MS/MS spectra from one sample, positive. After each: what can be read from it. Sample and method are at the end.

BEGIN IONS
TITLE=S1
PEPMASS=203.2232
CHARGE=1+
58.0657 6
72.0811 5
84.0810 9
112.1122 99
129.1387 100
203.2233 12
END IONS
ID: [M+H]+ of Spermine (C10H26N4); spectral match. NCCCNCCCCNCCCN. Observed at 11 s.
Peaks: 203.2233 C10H27N4+ precursor; 129.1387 C7H17N2+ (*CCCCNCCCN); 84.0810 C5H10N+; 72.0811 C4H10N+; 58.0657 C3H8N+

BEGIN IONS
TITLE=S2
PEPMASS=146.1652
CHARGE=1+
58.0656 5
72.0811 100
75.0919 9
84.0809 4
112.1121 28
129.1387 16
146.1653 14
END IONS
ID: [M+H]+, C7H19N3, NCCCCNCCCN, spermidine [level 2]. Observed at 12 s.
Peaks: 146.1653 C7H20N3+ precursor; 129.1387 C7H17N2+; 75.0919 C3H11N2+; 72.0811 C4H10N+ (*CCCCN); 58.0656 C3H8N+

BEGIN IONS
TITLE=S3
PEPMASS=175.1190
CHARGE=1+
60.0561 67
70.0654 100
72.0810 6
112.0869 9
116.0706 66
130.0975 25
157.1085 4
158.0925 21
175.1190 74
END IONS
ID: Putatively Arginine (C6H14N4O2, [M+H]+): N=C(N)NCCCC(N)C(=O)O. Observed at 13 s.
Peaks: 175.1190 C6H15N4O2+ precursor; 158.0925 C6H12N3O2+; 157.1085 C6H13N4O+; 130.0975 C5H12N3O+; 116.0706 C5H10NO2+ (*CCCC(N)C(=O)O); 112.0869 C5H10N3+; 72.0810 C4H10N+; 70.0654 C4H8N+

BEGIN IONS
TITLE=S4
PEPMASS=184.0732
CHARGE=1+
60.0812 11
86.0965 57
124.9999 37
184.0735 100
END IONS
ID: C5H15NO4P, seen as [M]+. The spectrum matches Phosphocholine, C(C[N+](C)(C)C)OP(=O)(O)O (MSI level 2). Observed at 14 s.
Peaks: 184.0735 C5H15NO4P+ precursor; 124.9999 C2H6O4P+; 86.0965 C5H12N+; 60.0812 C3H10N+ protonated trimethylamine

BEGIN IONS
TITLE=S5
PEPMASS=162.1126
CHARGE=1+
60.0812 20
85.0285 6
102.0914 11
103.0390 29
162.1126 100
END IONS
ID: Ion formula C7H16NO3+; adduct and structure open. Confidence 1.00. Observed at 14 s.
Peaks: 162.1126 C7H16NO3+ precursor; 103.0390 C4H7O3+; 102.0914 C5H12NO+; 85.0285 C4H5O2+; 60.0812 C3H10N+

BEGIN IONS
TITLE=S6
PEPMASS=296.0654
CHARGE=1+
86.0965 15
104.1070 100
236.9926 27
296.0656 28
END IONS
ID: Best structure, with high confidence: Glycero-3-phosphocholine, C[N+](C)(C)CCOP(=O)([O-])OCC(O)CO (C8H20NO6P, [M+K]+). Confidence 0.95. Observed at 15 s.
Peaks: 296.0656 C8H20KNO6P+ precursor; 236.9926 C5H11KO6P+ (*CCOP(=O)([O-])OCC(O)CO); 104.1070 C5H14NO+ choline; 86.0965 C5H12N+
Chance of each structure for C8H20NO6P [M+K]+: Glycero-3-phosphocholine, C[N+](C)(C)CCOP(=O)([O-])OCC(O)CO, p=95%; other, p=5%

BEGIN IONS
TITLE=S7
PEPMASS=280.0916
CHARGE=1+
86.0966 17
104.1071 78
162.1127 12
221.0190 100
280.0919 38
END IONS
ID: Neutral formula C8H20NO6P ([M+Na]+); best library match Glycero-3-phosphocholine, SMILES O(CC(O)CO)P(=O)([O-])OCC[N+](C)(C)C. Observed at 16 s.
Peaks: 280.0919 C8H20NNaO6P+ precursor; 221.0190 C5H11NaO6P+ (*CCOP(=O)([O-])OCC(O)CO); 104.1071 C5H14NO+ choline; 86.0966 C5H12N+

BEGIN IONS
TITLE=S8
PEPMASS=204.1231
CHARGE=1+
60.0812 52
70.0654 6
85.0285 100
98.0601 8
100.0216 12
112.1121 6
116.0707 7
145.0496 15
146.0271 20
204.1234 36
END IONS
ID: Ion formula C9H18NO4+; adduct and structure open. Confidence 1.00. Observed at 17 s.
Peaks: 204.1234 C9H18NO4+ precursor; 145.0496 C6H9O4+; 116.0707 C5H10NO2+; 112.1121 C7H14N+; 98.0601 C5H8NO+; 85.0285 C4H5O2+; 70.0654 C4H8N+; 60.0812 C3H10N+
Chance of each structure for C9H18NO4 [M+H]+: Acetylcarnitine, CC(=O)OC(CC(=O)O)C[N+](C)(C)C, p=30%; other, p=70%

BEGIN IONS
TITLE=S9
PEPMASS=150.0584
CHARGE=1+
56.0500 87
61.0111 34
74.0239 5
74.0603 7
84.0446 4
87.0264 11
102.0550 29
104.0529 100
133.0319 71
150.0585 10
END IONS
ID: C5H11NO2S, seen as [M+H]+. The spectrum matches Methionine, CSCCC(N)C(=O)O (MSI level 2). Observed at 19 s.
Peaks: 150.0585 C5H12NO2S+ precursor; 133.0319 C5H9O2S+; 104.0529 C4H10NS+; 102.0550 C4H8NO2+; 87.0264 C4H7S+; 84.0446 C4H6NO+; 74.0603 C3H8NO+; 74.0239 C2H4NO2+; 61.0111 C2H5S+; 56.0500 C3H6N+

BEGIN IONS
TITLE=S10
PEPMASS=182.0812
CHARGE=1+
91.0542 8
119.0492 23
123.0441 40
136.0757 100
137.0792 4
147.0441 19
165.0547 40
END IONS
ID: [M+H]+ of Tyrosine (C9H11NO3); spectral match. NC(Cc1ccc(O)cc1)C(=O)O. Observed at 20 s.
Peaks: 165.0547 C9H9O3+; 147.0441 C9H7O2+; 136.0757 C8H10NO+; 123.0441 C7H7O2+; 119.0492 C8H7O+; 91.0542 C7H7+

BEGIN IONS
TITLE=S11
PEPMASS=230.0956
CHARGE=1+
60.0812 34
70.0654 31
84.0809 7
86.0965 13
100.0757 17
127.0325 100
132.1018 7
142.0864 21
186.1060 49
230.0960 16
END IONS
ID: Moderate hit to Ergothioneine, C[N+](C)(C)C(Cc1c[nH]c(=S)[nH]1)C(=O)[O-]; C9H15N3O2S as [M+H]+. The formula is firmer than the structure. Observed at 20 s.
Peaks: 230.0960 C9H16N3O2S+ precursor; 186.1060 C8H16N3S+; 127.0325 C5H7N2S+; 60.0812 C3H10N+

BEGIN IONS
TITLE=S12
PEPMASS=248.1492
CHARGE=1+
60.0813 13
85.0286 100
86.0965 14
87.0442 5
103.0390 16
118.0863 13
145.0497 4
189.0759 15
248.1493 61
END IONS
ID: [M+H]+ of CAR 4:0;O, C11H21NO5 (rule-based lipid annotation). Observed at 21 s.
Peaks: 248.1493 C11H22NO5+ precursor; 189.0759 C8H13O5+; 145.0497 C6H9O4+; 118.0863 C5H12NO2+; 103.0390 C4H7O3+; 87.0442 C4H7O2+; 86.0965 C5H12N+; 85.0286 C4H5O2+; 60.0813 C3H10N+

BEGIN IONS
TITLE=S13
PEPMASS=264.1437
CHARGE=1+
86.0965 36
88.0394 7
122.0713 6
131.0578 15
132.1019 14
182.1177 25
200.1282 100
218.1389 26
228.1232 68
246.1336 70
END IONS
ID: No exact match. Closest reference: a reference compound, CC(C)CC(NC(C=O)C(O)C(O)C(O)CO)C(=O)O ([M+H]+ 294.1547), shifted by -30.0106 (-CH2O). That gives C11H21NO6 ([M+H]+). Treat the relationship as a lead only. Observed at 22 s.
Peaks: 246.1336 C11H20NO5+; 228.1232 C11H18NO4+; 218.1389 C10H20NO4+; 200.1282 C10H18NO3+; 182.1177 C10H16NO2+; 132.1019 C6H14NO2+; 88.0394 C3H6NO2+; 86.0965 C5H12N+

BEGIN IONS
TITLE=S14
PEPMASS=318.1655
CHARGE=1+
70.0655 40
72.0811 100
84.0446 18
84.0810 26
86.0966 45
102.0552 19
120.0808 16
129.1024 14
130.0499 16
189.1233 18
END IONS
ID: Ion C13H24N3O6+, likely [M+H]+ of C13H23N3O6; structure open. Confidence 0.97. Observed at 26 s.
Peaks: 189.1233 C8H17N2O3+; 130.0499 C5H8NO3+; 129.1024 C6H13N2O+; 120.0808 C8H10N+; 102.0552 C4H8NO2+; 86.0966 C5H12N+; 84.0810 C5H10N+; 84.0446 C4H6NO+; 72.0811 C4H10N+; 70.0655 C4H8N+
Chance of each structure for C13H23N3O6 [M+H]+: Glu-Ala-Val, CC(NC(=O)C(N)CCC(=O)O)C(=O)NC(C(=O)O)C(C)C, p=8%; Val-Ala-Glu, CC(NC(=O)C(N)C(C)C)C(=O)NC(CCC(=O)O)C(=O)O, p=5%; other, p=87%

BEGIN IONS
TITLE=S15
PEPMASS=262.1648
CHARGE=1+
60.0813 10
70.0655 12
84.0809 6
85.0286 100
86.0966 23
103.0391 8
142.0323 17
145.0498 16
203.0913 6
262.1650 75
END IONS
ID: Level 3: CAR 5:0;O | C12H23NO5 | [M+H]+. Observed at 27 s.
Peaks: 262.1650 C12H24NO5+ precursor; 203.0913 C9H15O5+; 145.0498 C6H9O4+; 103.0391 C4H7O3+; 86.0966 C5H12N+; 85.0286 C4H5O2+; 84.0809 C5H10N+; 70.0655 C4H8N+; 60.0813 C3H10N+

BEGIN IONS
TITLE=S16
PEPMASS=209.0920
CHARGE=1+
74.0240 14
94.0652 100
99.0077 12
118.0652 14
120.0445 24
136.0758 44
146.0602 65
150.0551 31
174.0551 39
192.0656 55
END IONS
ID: C10H12N2O3, seen as [M+H]+. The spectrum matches Kynurenine, Nc1ccccc1C(=O)CC(N)C(=O)O (MSI level 2). Observed at 28 s.
Peaks: 192.0656 C10H10NO3+; 174.0551 C10H8NO2+; 150.0551 C8H8NO2+; 146.0602 C9H8NO+; 136.0758 C8H10NO+ (*CC(=O)c1ccccc1N); 120.0445 C7H6NO+ (*C(=O)c1ccccc1N); 118.0652 C8H8N+; 99.0077 C4H3O3+; 94.0652 C6H8N+ (*c1ccccc1N); 74.0240 C2H4NO2+

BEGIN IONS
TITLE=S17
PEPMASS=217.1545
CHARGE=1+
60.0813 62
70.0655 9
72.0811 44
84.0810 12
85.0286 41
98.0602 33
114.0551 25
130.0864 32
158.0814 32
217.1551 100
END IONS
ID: Ion formula C10H21N2O3+; adduct and structure open. Confidence 1.00. Observed at 28 s.
Peaks: 217.1551 C10H21N2O3+ precursor; 158.0814 C7H12NO3+; 130.0864 C6H12NO2+; 114.0551 C5H8NO2+; 98.0602 C5H8NO+; 85.0286 C4H5O2+; 84.0810 C5H10N+; 72.0811 C4H10N+; 70.0655 C4H8N+; 60.0813 C3H10N+
Chance of each structure: CC(C)C(NC(=O)C[N+](C)(C)C)C(=O)O as [M]+ (in silico), p=18%; Valylvaline, CC(C)C(N)C(=O)NC(C(=O)O)C(C)C as [M+H]+, p=4%; other, p=78%

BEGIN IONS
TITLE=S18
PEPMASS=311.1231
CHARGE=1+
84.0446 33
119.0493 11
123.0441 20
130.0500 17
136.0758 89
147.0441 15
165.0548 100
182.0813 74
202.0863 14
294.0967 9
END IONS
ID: Glutamyltyrosine, C14H18N2O6, [M+H]+, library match (level 2). SMILES NC(CCC(O)=NC(Cc1ccc(O)cc1)C(=O)O)C(=O)O No standard was run, so an isomer is possible. Observed at 30 s.
Peaks: 294.0967 C14H16NO6+; 202.0863 C12H12NO2+; 182.0813 C9H12NO3+; 165.0548 C9H9O3+ (*C(Cc1ccc(O)cc1)C(=O)O); 147.0441 C9H7O2+; 136.0758 C8H10NO+ tyrosine immonium; 130.0500 C5H8NO3+; 123.0441 C7H7O2+; 119.0493 C8H7O+; 84.0446 C4H6NO+

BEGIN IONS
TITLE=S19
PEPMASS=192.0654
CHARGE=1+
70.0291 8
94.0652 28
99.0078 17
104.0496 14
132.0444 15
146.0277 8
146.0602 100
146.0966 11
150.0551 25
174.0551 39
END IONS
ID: Ion formula C10H10NO3+; adduct and structure open. Confidence 1.00. Observed at 30 s.
Peaks: 174.0551 C10H8NO2+; 150.0551 C8H8NO2+; 146.0602 C9H8NO+; 132.0444 C8H6NO+; 104.0496 C7H6N+; 99.0078 C4H3O3+; 94.0652 C6H8N+; 70.0291 C3H4NO+

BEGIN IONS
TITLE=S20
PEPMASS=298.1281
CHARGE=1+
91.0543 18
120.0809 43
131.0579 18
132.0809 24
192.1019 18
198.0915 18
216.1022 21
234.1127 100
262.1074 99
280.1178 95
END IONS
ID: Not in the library, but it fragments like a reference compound (O=CC(NC(Cc1ccccc1)C(=O)O)C(O)C(O)C(O)CO) offset by -30.0106 = -CH2O. So [M+H]+ of C14H19NO6. Treat the relationship as a lead only. Observed at 30 s.
Peaks: 280.1178 C14H18NO5+; 262.1074 C14H16NO4+; 234.1127 C13H16NO3+; 216.1022 C13H14NO2+; 198.0915 C13H12NO+; 192.1019 C11H14NO2+; 132.0809 C9H10N+; 120.0809 C8H10N+; 91.0543 C7H7+

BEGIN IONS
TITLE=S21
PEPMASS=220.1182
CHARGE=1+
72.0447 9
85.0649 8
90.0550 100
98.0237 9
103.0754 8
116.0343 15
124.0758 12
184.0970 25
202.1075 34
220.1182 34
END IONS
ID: pantothenic acid, C9H17NO5, [M+H]+, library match (level 2). SMILES O=C(NCCC(=O)O)C(O)C(C)(C)CO Regioisomers cannot be ruled out by MS2. Observed at 32 s.
Peaks: 220.1182 C9H18NO5+ precursor; 202.1075 C9H16NO4+; 184.0970 C9H14NO3+; 124.0758 C7H10NO+; 116.0343 C4H6NO3+ (*C(=O)NCCC(=O)O); 103.0754 C5H11O2+ (*C(O)C(C)(C)CO); 98.0237 C4H4NO2+; 90.0550 C3H8NO2+; 85.0649 C5H9O+; 72.0447 C3H6NO+

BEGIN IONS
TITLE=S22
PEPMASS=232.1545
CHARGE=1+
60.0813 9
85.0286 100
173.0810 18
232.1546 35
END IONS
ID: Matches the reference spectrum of CAR 4:0: C11H22NO4, ion [M]+. Branching and the place of the chain on the backbone are not determined. Observed at 33 s.
Peaks: 232.1546 C11H22NO4+ precursor; 173.0810 C8H13O4+; 85.0286 C4H5O2+; 60.0813 C3H10N+

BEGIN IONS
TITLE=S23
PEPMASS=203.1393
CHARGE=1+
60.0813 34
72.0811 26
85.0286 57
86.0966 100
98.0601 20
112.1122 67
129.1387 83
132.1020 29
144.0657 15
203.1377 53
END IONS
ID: Not annotated. Observed at 35 s.

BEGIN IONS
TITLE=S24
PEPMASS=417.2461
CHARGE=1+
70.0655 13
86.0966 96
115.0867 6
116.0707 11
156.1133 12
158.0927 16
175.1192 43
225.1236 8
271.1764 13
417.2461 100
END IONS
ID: Ion C17H33N6O6+, likely [M+H]+ of C17H32N6O6; structure open. Confidence 0.99. Observed at 38 s.
Peaks: 417.2461 C17H33N6O6+ precursor; 271.1764 C12H23N4O3+; 225.1236 C11H17N2O3+; 175.1192 C6H15N4O2+; 158.0927 C6H12N3O2+; 156.1133 C7H14N3O+; 116.0707 C5H10NO2+; 115.0867 C5H11N2O+; 86.0966 C5H12N+; 70.0655 C4H8N+

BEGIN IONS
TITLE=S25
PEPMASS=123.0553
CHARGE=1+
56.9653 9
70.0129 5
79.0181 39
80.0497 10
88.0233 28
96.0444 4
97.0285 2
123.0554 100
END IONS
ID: Ion C6H7N2O+, likely [M+H]+ of C6H6N2O; structure open. Confidence 0.97. Observed at 41 s.
Peaks: 123.0554 C6H7N2O+ precursor; 96.0444 C5H6NO+; 80.0497 C5H6N+; 79.0181 C5H3O+
Chance of each structure for C6H6N2O [M+H]+: Nicotinamide, NC(=O)c1cccnc1, p=42%; other, p=58%

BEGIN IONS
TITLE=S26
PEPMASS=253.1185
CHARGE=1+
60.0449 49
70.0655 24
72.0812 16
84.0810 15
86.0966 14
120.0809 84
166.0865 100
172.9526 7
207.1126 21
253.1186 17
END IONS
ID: Formula C12H16N2O4, ion [M+H]+. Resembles Ser-phe (NC(CO)C(=O)NC(Cc1ccccc1)C(=O)O) but not peak for peak; possibly an isomer. Observed at 43 s.
Peaks: 253.1186 C12H17N2O4+ precursor; 207.1126 C11H15N2O2+; 166.0865 C9H12NO2+; 120.0809 C8H10N+; 86.0966 C5H12N+; 84.0810 C5H10N+; 72.0812 C4H10N+; 70.0655 C4H8N+; 60.0449 C2H6NO+

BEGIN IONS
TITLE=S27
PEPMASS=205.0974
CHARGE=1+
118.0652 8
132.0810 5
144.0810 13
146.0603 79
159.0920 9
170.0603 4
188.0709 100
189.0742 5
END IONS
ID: Level 2: Tryptophan | C11H12N2O2 | [M+H]+ | NC(Cc1c[nH]c2ccccc12)C(=O)O The isomer O=C(O)CNCc1c[nH]c2ccccc12 fits about as well. Observed at 51 s.
Peaks: 188.0709 C11H10NO2+; 170.0603 C11H8NO+; 159.0920 C10H11N2+; 146.0603 C9H8NO+; 144.0810 C10H10N+; 132.0810 C9H10N+; 118.0652 C8H8N+

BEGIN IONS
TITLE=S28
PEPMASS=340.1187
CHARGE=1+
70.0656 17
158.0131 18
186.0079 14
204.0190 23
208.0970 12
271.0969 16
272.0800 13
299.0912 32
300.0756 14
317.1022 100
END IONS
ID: Unassigned. Observed at 60 s.

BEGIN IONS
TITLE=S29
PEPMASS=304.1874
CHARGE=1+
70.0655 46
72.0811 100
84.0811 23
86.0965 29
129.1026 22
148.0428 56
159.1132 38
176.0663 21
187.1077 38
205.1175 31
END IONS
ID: Ion C13H26N3O5+, likely [M+H]+ of C13H25N3O5; structure open. Confidence 0.94. Observed at 63 s.
Peaks: 205.1175 C8H17N2O4+; 187.1077 C8H15N2O3+; 176.0663 C5H10N3O4+; 159.1132 C7H15N2O2+; 129.1026 C6H13N2O+; 86.0965 C5H12N+; 84.0811 C5H10N+; 72.0811 C4H10N+; 70.0655 C4H8N+
Chance of each structure for C13H25N3O5 [M+H]+: Val-Ser-Val, CC(C)C(N)C(=O)NC(CO)C(=O)NC(C(=O)O)C(C)C, p=23%; other, p=77%

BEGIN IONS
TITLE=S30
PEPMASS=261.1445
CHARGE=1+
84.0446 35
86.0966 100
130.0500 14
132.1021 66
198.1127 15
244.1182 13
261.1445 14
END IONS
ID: gamma-Glutamylleucine, C11H20N2O5, [M+H]+, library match (level 2). SMILES CC(C)CC(NC(=O)CCC(N)C(=O)O)C(=O)O Stereochemistry is not determined. Observed at 63 s.
Peaks: 261.1445 C11H21N2O5+ precursor; 244.1182 C11H18NO5+; 198.1127 C10H16NO3+; 132.1021 C6H14NO2+; 130.0500 C5H8NO3+; 86.0966 C5H12N+; 84.0446 C4H6NO+

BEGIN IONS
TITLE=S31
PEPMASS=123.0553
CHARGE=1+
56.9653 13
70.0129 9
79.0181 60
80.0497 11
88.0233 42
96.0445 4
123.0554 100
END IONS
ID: Ion C6H7N2O+, likely [M+H]+ of C6H6N2O; structure open. Class: Pyridines and derivatives. Confidence 0.97. Observed at 71 s.
Peaks: 123.0554 C6H7N2O+ precursor; 96.0445 C5H6NO+; 80.0497 C5H6N+; 79.0181 C5H3O+
Chance of each structure for C6H6N2O [M+H]+: Nicotinamide, NC(=O)c1cccnc1, p=42%; other, p=58%

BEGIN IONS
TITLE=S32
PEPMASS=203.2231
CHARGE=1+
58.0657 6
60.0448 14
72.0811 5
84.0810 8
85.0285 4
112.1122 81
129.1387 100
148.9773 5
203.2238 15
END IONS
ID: C10H26N4, seen as [M+H]+. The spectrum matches Spermine, NCCCNCCCCNCCCN (MSI level 2). Observed at 73 s.
Peaks: 203.2238 C10H27N4+ precursor; 129.1387 C7H17N2+ (*CCCCNCCCN); 84.0810 C5H10N+; 72.0811 C4H10N+; 58.0657 C3H8N+

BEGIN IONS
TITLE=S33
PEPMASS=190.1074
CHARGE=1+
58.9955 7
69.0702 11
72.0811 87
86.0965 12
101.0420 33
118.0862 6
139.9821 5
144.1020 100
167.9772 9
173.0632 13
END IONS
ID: Ion formula C8H16NO4+; adduct and structure open. Class: Carboxylic acids and derivatives. Confidence 1.00. Observed at 89 s.
Peaks: 144.1020 C7H14NO2+; 118.0862 C5H12NO2+; 86.0965 C5H12N+; 72.0811 C4H10N+; 69.0702 C5H9+

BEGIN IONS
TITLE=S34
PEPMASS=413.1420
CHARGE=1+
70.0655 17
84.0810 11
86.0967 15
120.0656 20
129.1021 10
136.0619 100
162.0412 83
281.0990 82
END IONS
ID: C15H20N6O8, [M+H]+: N6-Threonylcarbamoyladenosine or an isomer (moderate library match). n1cnc(NC(=O)NC(C(=O)O)C(C)O)c2ncn(C3OC(CO)C(O)C3O)c12. Observed at 114 s.
Peaks: 281.0990 C10H13N6O4+; 162.0412 C6H4N5O+; 136.0619 C5H6N5+; 120.0656 C4H10NO3+

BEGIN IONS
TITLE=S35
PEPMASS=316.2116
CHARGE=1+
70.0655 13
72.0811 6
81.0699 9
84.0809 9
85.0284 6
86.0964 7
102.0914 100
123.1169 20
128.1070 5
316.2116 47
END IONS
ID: Ion C16H30NO5+, likely [M+H]+ of C16H29NO5; structure open. Confidence 0.96. Observed at 121 s.
Peaks: 316.2116 C16H30NO5+ precursor; 128.1070 C7H14NO+; 123.1169 C9H15+; 102.0914 C5H12NO+; 86.0964 C5H12N+; 85.0284 C4H5O2+; 84.0809 C5H10N+; 81.0699 C6H9+; 72.0811 C4H10N+; 70.0655 C4H8N+
Chance of each structure for C16H29NO5 [M+H]+: COC(=O)CCC(=O)OCCN1C(C)(C)CC(O)CC1(C)C, p=10%; CC1(C)CC(OC(=O)CCCC(=O)O)CC(C)(C)N1CCO (in silico), p=4%; COC(=O)CCC(=O)OC1CC(C)(C)N(CCO)C(C)(C)C1 (in silico), p=4%; other, p=82%

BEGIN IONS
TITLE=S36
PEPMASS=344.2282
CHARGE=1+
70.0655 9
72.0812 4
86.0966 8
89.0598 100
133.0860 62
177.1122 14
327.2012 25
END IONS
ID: Best structure, with high confidence: heptaethylene glycol, OCCOCCOCCOCCOCCOCCOCCO (C14H30O8, [M+NH4]+). Class: Organooxygen compounds. Confidence 0.95. Observed at 135 s.
Peaks: 327.2012 C14H31O8+; 177.1122 C8H17O4+ (*CCOCCOCCOCCO); 133.0860 C6H13O3+ (*CCOCCOCCO); 89.0598 C4H9O2+ (*CCOCCO)
Chance of each structure for C14H30O8 [M+NH4]+: heptaethylene glycol, OCCOCCOCCOCCOCCOCCOCCO, p=95%; other, p=5%

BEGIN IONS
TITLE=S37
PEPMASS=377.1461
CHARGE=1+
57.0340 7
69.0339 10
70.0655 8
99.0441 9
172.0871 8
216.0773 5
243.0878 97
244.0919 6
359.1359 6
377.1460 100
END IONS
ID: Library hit: Riboflavin; C17H20N4O6; [M+H]+; c12cc(C)c(C)cc1n(CC(O)C(O)C(O)CO)c1nc(=O)[nH]c(=O)c-1n2. Observed at 148 s.
Peaks: 377.1460 C17H21N4O6+ precursor; 359.1359 C17H19N4O5+; 216.0773 C11H10N3O2+; 172.0871 C10H10N3+; 99.0441 C5H7O2+; 69.0339 C4H5O+; 57.0340 C3H5O+

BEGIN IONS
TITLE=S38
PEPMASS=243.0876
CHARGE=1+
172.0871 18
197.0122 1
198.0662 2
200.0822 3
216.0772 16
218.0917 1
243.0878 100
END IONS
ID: Best structure, with high confidence: lumichrome, Cc1cc2nc3[nH]c(=O)[nH]c(=O)c3nc2cc1C (C12H10N4O2, [M+H]+). Confidence 0.95. Observed at 192 s.
Peaks: 243.0878 C12H11N4O2+ precursor; 216.0772 C11H10N3O2+; 200.0822 C11H10N3O+; 198.0662 C11H8N3O+; 172.0871 C10H10N3+
Chance of each structure for C12H10N4O2 [M+H]+: lumichrome, Cc1cc2nc3[nH]c(=O)[nH]c(=O)c3nc2cc1C, p=95%; other, p=5%
